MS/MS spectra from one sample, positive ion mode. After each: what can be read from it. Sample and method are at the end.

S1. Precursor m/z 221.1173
(221.1161,100) (precursor)
(165.0539,37) (C9H9O3+)
(179.1061,27) (C11H15O2+)
(193.1216,7) (C12H17O2+)
(175.1113,6) (C12H15O+)
(203.1070,5) (C13H15O2+)
(161.0951,5) (C11H13O+)
(137.0586,3) (C8H9O2+)
(193.0844,3) (C11H13O3+)
(175.0747,3) (C11H11O2+)
(175.1467,3)
(203.0682,3)
(133.1006,2) (C10H13+)
(165.0902,2) (C10H13O2+)
(193.0480,2)
(161.1321,2)
(151.0746,2) (C9H11O2+)
(179.0690,2) (C10H11O3+)
ID: Ion formula C13H17O3+; adduct and structure open. Retention 0.1 min.

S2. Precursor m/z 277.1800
(277.1804,100) (precursor)
(235.1677,38) (C15H23O2+)
(221.1160,23) (C13H17O3+)
(231.1384,7)
(259.1345,6)
(231.1018,6)
(195.0617,4)
(217.1220,4) (C14H17O2+)
(79.0796,3)
(242.7889,3)
(161.0954,3) (C11H13O+)
(203.1069,3) (C13H15O2+)
(231.1983,3)
ID: Ion formula C17H25O3+; adduct and structure open. Retention 0.1 min.
Candidates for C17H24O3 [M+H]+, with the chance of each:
0.09 (2,6-ditert-butyl-4-formylphenyl) acetate, CC(=O)Oc1c(C(C)(C)C)cc(C=O)cc1C(C)(C)C
0.06 1-(3,5-ditert-butyl-4-hydroxyphenyl)propane-1,2-dione, CC(=O)C(=O)c1cc(C(C)(C)C)c(O)c(C(C)(C)C)c1
0.04 (2,4-ditert-butyl-6-formylphenyl) acetate, CC(=O)Oc1c(C=O)cc(C(C)(C)C)cc1C(C)(C)C
0.04 3,5-Di-tert-butyl-4-hydroxycinnamic acid, (E)-, CC(C)(C)c1cc(C=CC(=O)O)cc(C(C)(C)C)c1O
0.77 other

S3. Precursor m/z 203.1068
(203.1058,100) (precursor)
(161.0955,25) (C11H13O+)
(175.1104,8) (C12H15O+)
(175.0743,6) (C11H11O2+)
(147.0797,4) (C10H11O+)
(157.0995,3)
(161.0590,3) (C10H9O2+)
(185.0946,2) (C13H13O+)
(185.0570,2)
(68.9732,2)
(125.1099,2)
(101.0007,2)
(146.1588,1)
(57.0141,1)
ID: Ion formula C13H15O2+; adduct and structure open. Retention 0.1 min.

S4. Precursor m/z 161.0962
(161.0955,100) (precursor)
(133.1007,5) (C10H13+)
(133.0640,3) (C9H9O+)
(105.0693,2) (C8H9+)
(119.0854,2) (C9H11+)
(64.9808,1)
(81.1086,1)
(154.9657,1)
(71.8830,1)
ID: Ion formula C11H13O+; adduct and structure open. Retention 0.1 min.

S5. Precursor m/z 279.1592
(279.1595,100) (precursor)
(261.1471,67) (C16H21O3+)
(177.0907,59) (C11H13O2+)
(191.1059,48) (C12H15O2+)
(61.9171,33)
(61.9851,29)
(61.9101,26)
ID: Ion formula C16H23O4+; adduct and structure open. Retention 0.1 min.
Candidates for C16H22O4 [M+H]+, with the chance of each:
0.13 CCCCCc1cc2c(c(O)c1C(=O)O)CCC(C)O2
0.87 other

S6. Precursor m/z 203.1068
(203.1057,100) (precursor)
(161.0954,26) (C11H13O+)
(175.1114,12) (C12H15O+)
(175.0749,7) (C11H11O2+)
(147.1170,3) (C11H15+)
(157.1011,3) (C12H13+)
(161.0598,3) (C10H9O2+)
(147.0805,3) (C10H11O+)
(185.0954,2) (C13H13O+)
(85.8853,2)
(157.1978,2)
(58.0302,2)
(54.9732,2)
(120.0911,2)
(186.8016,2)
(62.0014,1)
ID: Ion formula C13H15O2+; adduct and structure open. Retention 0.1 min.

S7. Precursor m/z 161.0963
(161.0954,100) (precursor)
(133.1006,5) (C10H13+)
(105.0694,3) (C8H9+)
(133.0646,3) (C9H9O+)
(143.0848,1) (C11H11+)
(143.0488,1)
(146.0716,1) (C10H10O+•)
(119.0851,1) (C9H11+)
(99.1217,1)
(125.8767,1)
(114.9107,1)
(140.9182,1)
(136.0088,1)
(126.0637,1)
ID: Ion formula C11H13O+; adduct and structure open. Retention 0.1 min.

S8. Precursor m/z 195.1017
(195.1016,100) (precursor)
(177.0907,33) (C11H13O2+)
(149.0952,18) (C10H13O+)
(135.0805,13) (C9H11O+)
(167.0702,12) (C9H11O3+)
(149.0600,12) (C9H9O2+)
(177.0544,11)
(153.0912,9) (C9H13O2+)
(153.0546,8) (C8H9O3+)
(135.0441,7) (C8H7O2+)
(121.1005,7) (C9H13+)
(167.1050,6)
(167.0856,6)
(107.0851,4) (C8H11+)
(84.0335,4)
(183.9308,4)
(147.1861,4)
ID: Ion C11H15O3+, likely [M+H]+ of C11H14O3; structure open. Retention 0.2 min.

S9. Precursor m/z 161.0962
(161.0956,100) (precursor)
(133.1009,5) (C10H13+)
(133.0643,4) (C9H9O+)
(105.0693,3) (C8H9+)
(146.0727,2) (C10H10O+•)
(143.0857,1) (C11H11+)
(119.0854,1) (C9H11+)
(59.9845,1)
(115.9587,1)
(94.0607,1)
(91.0595,1)
(52.9294,1)
(65.0511,1)
(114.0371,1)
(105.1080,1)
(64.0647,1)
ID: Ion formula C11H13O+; adduct and structure open. Possibly formed in the source. Retention 0.3 min.

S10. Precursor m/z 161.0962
(161.0954,100) (precursor)
(133.1008,5) (C10H13+)
(133.0645,3) (C9H9O+)
(105.0695,3) (C8H9+)
(143.0850,1) (C11H11+)
(119.0846,1) (C9H11+)
(108.8716,1)
(115.0532,1) (C9H7+)
(65.0088,1)
(91.8849,1)
(86.0433,1)
(121.0909,1)
ID: Ion formula C11H13O+; adduct and structure open. Possibly formed in the source. Retention 0.3 min.

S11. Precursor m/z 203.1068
(203.1060,100) (precursor)
(161.0956,30) (C11H13O+)
(175.1113,10) (C12H15O+)
(175.0745,7) (C11H11O2+)
(157.1016,5) (C12H13+)
(185.0591,2)
(162.8242,2)
(119.0272,2)
(195.8046,2)
(185.8282,2)
(60.9388,1)
ID: Ion formula C13H15O2+; adduct and structure open. Retention 0.4 min.

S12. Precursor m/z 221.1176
(221.1161,100) (precursor)
(165.0539,36) (C9H9O3+)
(179.1059,28) (C11H15O2+)
(203.1055,6) (C13H15O2+)
(193.1209,6) (C12H17O2+)
(175.1107,5) (C12H15O+)
(137.0592,5) (C8H9O2+)
(175.0742,4) (C11H11O2+)
(161.0953,4) (C11H13O+)
(175.1465,3)
(57.0696,2) (C4H9+)
(111.0798,2) (C7H11O+)
(165.0901,2) (C10H13O2+)
(203.0699,2)
(193.0495,2)
(193.1589,1)
(203.1420,1)
ID: Ion formula C13H17O3+; adduct and structure open. Retention 0.5 min.

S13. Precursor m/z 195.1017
(195.1015,100) (precursor)
(177.0902,34) (C11H13O2+)
(149.0956,24) (C10H13O+)
(135.0807,14) (C9H11O+)
(153.0544,13) (C8H9O3+)
(167.0702,12) (C9H11O3+)
(149.0592,11) (C9H9O2+)
(177.0546,11)
(153.0908,7) (C9H13O2+)
(107.0855,5) (C8H11+)
(167.1057,5) (C10H15O2+)
(151.0751,5) (C9H11O2+)
(107.1242,4)
(128.8922,4)
(55.9676,4)
(84.0297,4)
(121.0644,4) (C8H9O+)
ID: Ion C11H15O3+, likely [M+H]+ of C11H14O3; structure open. Retention 0.5 min.

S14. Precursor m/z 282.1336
(282.1325,100) (precursor)
(236.1275,24) (C13H18NO3+)
(224.0913,10) (C11H14NO4+)
(151.0750,4) (C9H11O2+)
(240.1223,4) (C12H18NO4+)
(178.0859,4) (C10H12NO2+)
(191.1062,3) (C12H15O2+)
(149.0956,3) (C10H13O+)
(194.1170,3) (C11H16NO2+)
(264.1218,2) (C14H18NO4+)
(222.1119,2) (C12H16NO3+)
(74.0232,1) (C2H4NO2+)
(218.1160,1) (C13H16NO2+)
(264.0851,1)
(160.0756,1) (C10H10NO+)
ID: Ion C14H20NO5+, likely [M+H]+ of C14H19NO5; structure open. Retention 0.7 min.

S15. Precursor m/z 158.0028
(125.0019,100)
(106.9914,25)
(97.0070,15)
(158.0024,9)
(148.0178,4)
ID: Unknown. Retention 0.8 min.

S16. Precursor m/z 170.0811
(170.0808,100) (precursor)
(128.0702,90) (C6H10NO2+)
(111.0437,26) (C6H7O2+)
(152.0703,23) (C8H10NO2+)
(110.0596,21) (C6H8NO+)
(152.1064,17)
(146.9934,8)
(124.0750,8) (C7H10NO+)
(83.0487,6) (C5H7O+)
(84.0439,5) (C4H6NO+)
(128.9504,5)
(124.0386,5) (C6H6NO2+)
(146.9609,5)
(142.0497,4) (C6H8NO3+)
(126.0542,4) (C6H8NO2+)
ID: Ion formula C8H12NO3+; adduct and structure open. Retention 0.8 min.

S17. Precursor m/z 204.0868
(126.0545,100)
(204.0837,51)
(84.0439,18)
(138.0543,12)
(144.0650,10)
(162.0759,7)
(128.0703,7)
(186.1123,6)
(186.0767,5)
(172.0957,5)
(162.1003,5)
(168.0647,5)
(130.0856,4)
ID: Unassigned. Retention 0.9 min.

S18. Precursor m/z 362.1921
(304.1382,100) (C13H22NO7+)
(362.1912,68) (precursor)
(345.1645,26) (C15H25N2O7+)
(303.1547,15) (C13H23N2O6+)
(194.0807,9) (C10H12NO3+)
(313.1377,9) (C14H21N2O6+)
(152.0701,8) (C8H10NO2+)
(330.1638,6)
(212.0910,5) (C10H14NO4+)
(124.0753,4) (C7H10NO+)
(344.1838,4)
(254.1021,4) (C12H16NO5+)
(230.1007,4) (C10H16NO5+)
ID: Ion formula C15H28N3O7+; adduct and structure open. Retention 0.9 min.

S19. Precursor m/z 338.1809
(160.0964,100) (C7H14NO3+)
(174.1120,39) (C8H16NO3+)
(306.1538,25) (C13H24NO7+)
(118.0858,16) (C5H12NO2+)
(320.1716,13)
(142.0864,9) (C7H12NO2+)
(132.1015,8) (C6H14NO2+)
(320.1193,8)
(98.0593,7) (C5H8NO+)
(192.1229,7) (C8H18NO4+)
(88.0753,7) (C4H10NO+)
(288.1425,6) (C13H22NO6+)
(262.1649,6) (C12H24NO5+)
(321.1075,5)
(320.0768,5)
ID: Ion formula C14H28NO8+; adduct and structure open. Retention 0.9 min.

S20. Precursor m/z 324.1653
(292.1383,100) (C12H22NO7+)
(130.0858,59) (C6H12NO2+)
(306.1548,28) (C13H24NO7+)
(274.1275,26) (C12H20NO6+)
(146.0807,22) (C6H12NO3+)
(160.0963,16) (C7H14NO3+)
(260.1124,7) (C11H18NO6+)
(306.1021,7)
(131.0695,6) (C6H11O3+)
(242.1010,6) (C11H16NO5+)
(144.1022,5) (C7H14NO2+)
(288.1441,5) (C13H22NO6+)
(178.1070,5) (C7H16NO4+)
(256.1180,5) (C12H18NO5+)
(307.0924,5)
(87.0441,5) (C4H7O2+)
(172.0973,5)
(148.0973,4) (C6H14NO3+)
ID: Ion C13H26NO8+, likely [M+H]+ of C13H25NO8; structure open. Class: Organooxygen compounds. Retention 0.9 min.

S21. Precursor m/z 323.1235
(323.1236,100) (precursor)
(305.1125,17) (C15H17N2O5+)
(277.1177,6) (C14H17N2O4+)
(306.0963,4) (C15H16NO6+)
(305.1483,4)
(305.0768,3)
(261.1212,3)
(287.1003,3)
(279.1337,2) (C14H19N2O4+)
(279.0964,2) (C13H15N2O5+)
(278.1010,2) (C14H16NO5+)
(277.0795,2)
(262.1066,2) (C14H16NO4+)
(288.0857,2) (C15H14NO5+)
(263.1021,2) (C13H15N2O4+)
(260.0907,1) (C14H14NO4+)
(295.0986,1)
(237.0873,1)
ID: Ion formula C15H19N2O6+; adduct and structure open. Retention 1.2 min.

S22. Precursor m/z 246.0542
(246.0538,100) (precursor)
(200.0481,35) (C7H10N3O2S+)
(138.1021,12) (C7H12N3+)
(111.0547,4) (C5H7N2O+)
(95.0598,4) (C5H7N2+)
(218.0592,4) (C7H12N3O3S+)
(152.0813,2) (C7H10N3O+)
ID: Formula only (level 4): C8H11N3O4S, [M+H]+. Retention 1.2 min.

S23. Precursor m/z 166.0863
(120.0802,100) (C8H10N+ phenylalanine immonium)
(166.0855,33) (precursor)
(131.0487,4) (C9H7O+)
ID: Phenylalanine, NC(Cc1ccccc1)C(=O)O; C9H11NO2, [M+H]+. No standard was run. Retention 1.2 min.
Candidates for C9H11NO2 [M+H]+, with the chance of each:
0.93 Phenylalanine, NC(Cc1ccccc1)C(=O)O
0.07 other

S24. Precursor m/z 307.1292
(307.1287,100) (precursor)
(289.1176,12) (C15H17N2O4+)
(289.0825,4)
(261.1249,2)
(245.1276,2) (C14H17N2O2+)
(279.1309,2)
(185.1362,2)
(263.1375,2) (C14H19N2O3+)
(289.1522,1)
(290.1016,1) (C15H16NO5+)
(263.1038,1)
(261.0862,1) (C13H13N2O4+)
(248.9436,1)
(245.0921,1) (C13H13N2O3+)
(265.0813,1) (C12H13N2O5+)
(218.0805,1) (C12H12NO3+)
(235.1060,1)
(271.1060,1) (C15H15N2O3+)
ID: Ion formula C15H19N2O5+; adduct and structure open. Retention 1.3 min.

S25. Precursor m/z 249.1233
(249.1229,100) (precursor)
(187.1223,23) (C12H15N2+)
(231.1123,12) (C13H15N2O2+)
(202.0859,4) (C12H12NO2+)
(158.0959,3) (C11H12N+)
(231.0765,1)
ID: Ion C13H17N2O3+, likely [M+H]+ of C13H16N2O3; structure open. Retention 1.4 min.

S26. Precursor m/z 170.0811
(170.0809,100) (precursor)
(128.0701,31) (C6H10NO2+)
(138.0545,29) (C7H8NO2+)
(152.0700,13) (C8H10NO2+)
(111.0436,9) (C6H7O2+)
(110.0596,8) (C6H8NO+)
(156.0652,8) (C7H10NO3+)
(124.0753,4) (C7H10NO+)
(138.0909,4)
(142.0862,3) (C7H12NO2+)
(82.0647,2) (C5H8N+)
(128.9499,2)
(96.0803,2) (C6H10N+)
(146.9607,2)
(152.1060,2)
(146.9737,2)
(110.0708,2)
(153.0544,2) (C8H9O3+)
ID: Ion formula C8H12NO3+; adduct and structure open. Retention 1.4 min.

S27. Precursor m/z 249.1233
(249.1231,100) (precursor)
(187.1225,24) (C12H15N2+)
(231.1126,13) (C13H15N2O2+)
(202.0859,4) (C12H12NO2+)
(158.0956,2) (C11H12N+)
(231.0765,2)
ID: Ion C13H17N2O3+, likely [M+H]+ of C13H16N2O3; structure open. Retention 1.5 min.

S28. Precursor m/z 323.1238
(323.1245,100) (precursor)
(305.1122,17) (C15H17N2O5+)
(261.1492,5)
(277.1187,5)
(305.0791,3)
(287.1021,2) (C15H15N2O4+)
(261.1240,2)
(291.0968,2) (C14H15N2O5+)
(305.1488,2)
(279.1345,2)
(263.1024,2) (C13H15N2O4+)
(259.1087,2)
(306.0923,2)
(243.1392,1)
(278.1006,1) (C14H16NO5+)
(277.0793,1)
(243.1128,1) (C14H15N2O2+)
(233.1293,1)
ID: Ion formula C15H19N2O6+; adduct and structure open. Retention 1.5 min.

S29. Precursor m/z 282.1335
(282.1320,100) (precursor)
(236.1274,21) (C13H18NO3+)
(224.0913,9) (C11H14NO4+)
(264.1210,4)
(264.0848,4)
(151.0748,4) (C9H11O2+)
(240.1222,4) (C12H18NO4+)
(191.1057,4) (C12H15O2+)
(178.0859,3) (C10H12NO2+)
(149.0958,3) (C10H13O+)
(222.1120,3) (C12H16NO3+)
(194.1170,3) (C11H16NO2+)
(236.0941,2)
(74.0233,1) (C2H4NO2+)
(218.1153,1)
(264.0481,1)
(218.0810,1) (C12H12NO3+)
(246.0750,1)
ID: Ion C14H20NO5+, likely [M+H]+ of C14H19NO5; structure open. Class: Carboxylic acids and derivatives. Retention 1.6 min.

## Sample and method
Source given for the study: environmental samples
Instrument: LTQ Orbitrap Elite
Study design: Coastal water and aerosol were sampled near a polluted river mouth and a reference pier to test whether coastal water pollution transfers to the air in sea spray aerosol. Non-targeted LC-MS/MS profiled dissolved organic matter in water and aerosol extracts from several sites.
This injection: extract: PPL solid-phase extraction; material: seawater or river water; latitude and longitude as deposited: 32.54 N, 117.13 W; setting: surf zone; method: LC-MS/MS positive mode, LTQ Orbitrap Elite; site: Border Field
Data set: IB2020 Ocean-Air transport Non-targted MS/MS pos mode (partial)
